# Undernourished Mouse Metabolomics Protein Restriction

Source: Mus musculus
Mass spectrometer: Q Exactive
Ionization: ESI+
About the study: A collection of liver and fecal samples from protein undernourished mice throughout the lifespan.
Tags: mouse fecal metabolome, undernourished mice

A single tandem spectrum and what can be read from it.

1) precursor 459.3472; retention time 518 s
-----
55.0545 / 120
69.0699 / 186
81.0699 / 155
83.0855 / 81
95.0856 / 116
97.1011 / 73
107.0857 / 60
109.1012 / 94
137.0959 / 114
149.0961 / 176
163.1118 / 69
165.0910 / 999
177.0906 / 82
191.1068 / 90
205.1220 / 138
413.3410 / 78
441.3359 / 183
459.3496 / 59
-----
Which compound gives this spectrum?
The ion is C29H47O4+. Likely class: Prenol lipids.
Assigned peaks: 55.0545: C4H7+; 69.0699: C5H9+; 81.0699: C6H9+; 83.0855: C6H11+; 95.0856: C7H11+; 97.1011: C7H13+; 107.0857: C8H11+; 109.1012: C8H13+; 137.0959: C9H13O+; 149.0961: C10H13O+; 163.1118: C11H15O+; 165.0910: C10H13O2+; 177.0906: C11H13O2+; 191.1068: C12H15O2+; 205.1220: C13H17O2+; 413.3410: C28H45O2+; 441.3359: C29H45O3+; 459.3496: C29H47O4+ (precursor)
